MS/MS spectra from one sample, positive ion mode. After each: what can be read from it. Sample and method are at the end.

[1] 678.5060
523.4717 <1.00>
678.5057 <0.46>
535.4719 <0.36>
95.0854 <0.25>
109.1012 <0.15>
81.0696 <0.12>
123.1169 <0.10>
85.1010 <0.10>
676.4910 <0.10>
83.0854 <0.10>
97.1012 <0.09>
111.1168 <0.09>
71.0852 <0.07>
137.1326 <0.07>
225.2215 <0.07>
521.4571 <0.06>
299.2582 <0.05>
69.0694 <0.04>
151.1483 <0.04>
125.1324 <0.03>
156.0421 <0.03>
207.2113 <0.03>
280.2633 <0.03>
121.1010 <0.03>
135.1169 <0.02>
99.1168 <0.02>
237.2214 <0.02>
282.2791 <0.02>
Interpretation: The ion is C36H73NO8P+. Confidence 0.94. RT 1080 s.
Annotated peaks: m/z 69.0694 C5H9+ | m/z 71.0852 C5H11+ | m/z 81.0696 C6H9+ | m/z 83.0854 C6H11+ | m/z 85.1010 C6H13+ | m/z 95.0854 C7H11+ | m/z 97.1012 C7H13+ | m/z 109.1012 C8H13+ | m/z 111.1168 C8H15+ | m/z 123.1169 C9H15+ | m/z 137.1326 C10H17+ | m/z 225.2215 C15H29O+ | m/z 299.2582 C18H35O3+ | m/z 521.4571 C33H61O4+ (loss of C3H12NO4P) | m/z 523.4717 C33H63O4+ (loss of C3H10NO4P) | m/z 535.4719 C34H63O4+ (loss of C2H10NO4P) | m/z 678.5057 precursor

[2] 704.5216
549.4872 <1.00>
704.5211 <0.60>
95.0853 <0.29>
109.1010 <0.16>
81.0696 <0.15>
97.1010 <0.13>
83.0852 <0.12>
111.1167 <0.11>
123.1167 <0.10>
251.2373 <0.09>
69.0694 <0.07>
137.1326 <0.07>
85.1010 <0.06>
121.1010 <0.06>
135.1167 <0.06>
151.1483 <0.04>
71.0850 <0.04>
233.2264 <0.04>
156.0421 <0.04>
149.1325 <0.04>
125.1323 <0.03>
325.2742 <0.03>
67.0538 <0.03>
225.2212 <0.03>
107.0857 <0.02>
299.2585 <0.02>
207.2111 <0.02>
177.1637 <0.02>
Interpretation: The ion is C38H75NO8P+. Confidence 0.94. RT 1068 s.
Annotated peaks: m/z 69.0694 C5H9+ | m/z 71.0850 C5H11+ | m/z 81.0696 C6H9+ | m/z 83.0852 C6H11+ | m/z 85.1010 C6H13+ | m/z 95.0853 C7H11+ | m/z 97.1010 C7H13+ | m/z 109.1010 C8H13+ | m/z 111.1167 C8H15+ | m/z 121.1010 C9H13+ | m/z 123.1167 C9H15+ | m/z 135.1167 C10H15+ | m/z 137.1326 C10H17+ | m/z 151.1483 C11H19+ | m/z 251.2373 C17H31O+ | m/z 549.4872 C35H65O4+ (loss of C3H10NO4P) | m/z 704.5211 precursor

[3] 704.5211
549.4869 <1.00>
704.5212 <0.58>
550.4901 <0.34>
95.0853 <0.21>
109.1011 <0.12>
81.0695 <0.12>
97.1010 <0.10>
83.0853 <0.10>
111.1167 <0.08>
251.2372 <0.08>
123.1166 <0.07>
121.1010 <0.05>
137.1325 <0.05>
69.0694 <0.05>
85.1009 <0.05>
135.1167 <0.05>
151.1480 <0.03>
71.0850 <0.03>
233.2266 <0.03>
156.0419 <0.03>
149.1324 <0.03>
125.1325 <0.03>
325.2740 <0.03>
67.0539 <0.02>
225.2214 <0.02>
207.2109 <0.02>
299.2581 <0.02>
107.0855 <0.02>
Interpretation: The ion is C38H75NO8P+. Likely class: Glycerophospholipids. Confidence 0.94. RT 1082 s.
Annotated peaks: m/z 69.0694 C5H9+ | m/z 81.0695 C6H9+ | m/z 83.0853 C6H11+ | m/z 85.1009 C6H13+ | m/z 95.0853 C7H11+ | m/z 97.1010 C7H13+ | m/z 109.1011 C8H13+ | m/z 111.1167 C8H15+ | m/z 121.1010 C9H13+ | m/z 123.1166 C9H15+ | m/z 135.1167 C10H15+ | m/z 137.1325 C10H17+ | m/z 251.2372 C17H31O+ | m/z 549.4869 C35H65O4+ (loss of C3H10NO4P) | m/z 704.5212 precursor

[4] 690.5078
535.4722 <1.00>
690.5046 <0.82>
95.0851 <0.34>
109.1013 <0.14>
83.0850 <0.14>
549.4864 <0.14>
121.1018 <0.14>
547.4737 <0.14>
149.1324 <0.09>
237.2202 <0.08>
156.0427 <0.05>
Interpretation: The ion is C37H73NO8P+. Confidence 1.00. RT 1071 s.
Annotated peaks: m/z 83.0850 C6H11+ | m/z 95.0851 C7H11+ | m/z 109.1013 C8H13+ | m/z 121.1018 C9H13+ | m/z 149.1324 C11H17+ | m/z 156.0427 C3H11NO4P+ | m/z 535.4722 C34H63O4+ (loss of C3H10NO4P) | m/z 547.4737 C35H63O4+ (loss of C2H10NO4P) | m/z 549.4864 C35H65O4+ (loss of C2H8NO4P) | m/z 690.5046 precursor

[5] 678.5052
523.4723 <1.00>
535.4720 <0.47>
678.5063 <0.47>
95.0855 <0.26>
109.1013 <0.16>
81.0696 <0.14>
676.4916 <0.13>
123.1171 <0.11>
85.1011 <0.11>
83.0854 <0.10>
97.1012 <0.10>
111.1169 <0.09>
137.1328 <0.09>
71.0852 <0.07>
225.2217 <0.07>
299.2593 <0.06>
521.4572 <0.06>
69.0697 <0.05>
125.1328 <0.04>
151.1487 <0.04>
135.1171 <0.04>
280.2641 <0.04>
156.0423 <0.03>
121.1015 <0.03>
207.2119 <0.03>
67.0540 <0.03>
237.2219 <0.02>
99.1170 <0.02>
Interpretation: The ion is C36H73NO8P+. Likely class: Glycerophospholipids. Confidence 0.94. RT 1078 s.
Annotated peaks: m/z 69.0697 C5H9+ | m/z 71.0852 C5H11+ | m/z 81.0696 C6H9+ | m/z 83.0854 C6H11+ | m/z 85.1011 C6H13+ | m/z 95.0855 C7H11+ | m/z 97.1012 C7H13+ | m/z 109.1013 C8H13+ | m/z 111.1169 C8H15+ | m/z 123.1171 C9H15+ | m/z 125.1328 C9H17+ | m/z 137.1328 C10H17+ | m/z 151.1487 C11H19+ | m/z 225.2217 C15H29O+ | m/z 299.2593 C18H35O3+ | m/z 521.4572 C33H61O4+ (loss of C3H12NO4P) | m/z 523.4723 C33H63O4+ (loss of C3H10NO4P) | m/z 535.4720 C34H63O4+ (loss of C2H10NO4P) | m/z 678.5063 precursor

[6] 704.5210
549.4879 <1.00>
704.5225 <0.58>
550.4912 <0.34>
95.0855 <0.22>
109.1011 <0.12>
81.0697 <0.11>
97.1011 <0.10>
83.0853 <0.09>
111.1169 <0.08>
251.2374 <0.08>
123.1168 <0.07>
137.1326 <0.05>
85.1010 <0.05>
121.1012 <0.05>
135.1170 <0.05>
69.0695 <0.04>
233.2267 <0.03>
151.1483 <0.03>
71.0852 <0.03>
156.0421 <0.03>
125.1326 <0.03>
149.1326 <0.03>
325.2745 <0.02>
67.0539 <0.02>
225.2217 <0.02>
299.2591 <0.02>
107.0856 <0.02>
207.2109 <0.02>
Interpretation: The ion is C38H75NO8P+. Likely class: Glycerophospholipids. Confidence 0.94. RT 1080 s.
Annotated peaks: m/z 69.0695 C5H9+ | m/z 81.0697 C6H9+ | m/z 83.0853 C6H11+ | m/z 85.1010 C6H13+ | m/z 95.0855 C7H11+ | m/z 97.1011 C7H13+ | m/z 109.1011 C8H13+ | m/z 111.1169 C8H15+ | m/z 121.1012 C9H13+ | m/z 123.1168 C9H15+ | m/z 135.1170 C10H15+ | m/z 137.1326 C10H17+ | m/z 251.2374 C17H31O+ | m/z 549.4879 C35H65O4+ (loss of C3H10NO4P) | m/z 704.5225 precursor

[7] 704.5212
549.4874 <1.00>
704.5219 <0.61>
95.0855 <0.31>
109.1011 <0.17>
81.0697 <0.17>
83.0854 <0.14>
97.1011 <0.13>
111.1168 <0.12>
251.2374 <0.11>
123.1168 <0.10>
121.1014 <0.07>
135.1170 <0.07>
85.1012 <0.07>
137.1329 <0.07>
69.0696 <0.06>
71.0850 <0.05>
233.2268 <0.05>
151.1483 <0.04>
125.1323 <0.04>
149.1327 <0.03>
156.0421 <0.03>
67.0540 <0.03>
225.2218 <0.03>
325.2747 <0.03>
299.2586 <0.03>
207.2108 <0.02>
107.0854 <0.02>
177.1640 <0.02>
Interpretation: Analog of PE 32:1; mass difference +14.0157, +CH2. 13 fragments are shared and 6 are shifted. Likely C38H74NO8P, observed as [M+H]+. The link is tentative. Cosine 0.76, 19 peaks. RT 1068 s.
Annotated peaks: m/z 95.0855 C7H11+ | m/z 97.1011 C7H13+ | m/z 107.0854 C8H11+ | m/z 109.1011 C8H13+ | m/z 111.1168 C8H15+ | m/z 121.1014 C9H13+ | m/z 123.1168 C9H15+ | m/z 125.1323 C9H17+ | m/z 135.1170 C10H15+ | m/z 137.1329 C10H17+ | m/z 149.1327 C11H17+ | m/z 151.1483 C11H19+ | m/z 177.1640 C13H21+ | m/z 225.2218 C15H29O+ | m/z 233.2268 C17H29+ | m/z 251.2374 C17H31O+ | m/z 325.2747 C20H37O3+ | m/z 549.4874 C35H65O4+ (loss of C3H10NO4P) | m/z 704.5219 precursor

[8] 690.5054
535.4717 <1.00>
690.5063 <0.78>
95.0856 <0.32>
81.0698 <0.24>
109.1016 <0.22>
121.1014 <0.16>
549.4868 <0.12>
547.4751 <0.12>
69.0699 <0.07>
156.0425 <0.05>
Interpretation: The ion is C37H73NO8P+. Confidence 1.00. RT 1072 s.
Annotated peaks: m/z 69.0699 C5H9+ | m/z 81.0698 C6H9+ | m/z 95.0856 C7H11+ | m/z 109.1016 C8H13+ | m/z 121.1014 C9H13+ | m/z 156.0425 C3H11NO4P+ | m/z 535.4717 C34H63O4+ (loss of C3H10NO4P) | m/z 549.4868 C35H65O4+ (loss of C2H8NO4P) | m/z 690.5063 precursor

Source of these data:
Source: Halomonas
Instrument: impact II
This injection: strain: Cn-5-12; medium: agar; extract: Wet
Study: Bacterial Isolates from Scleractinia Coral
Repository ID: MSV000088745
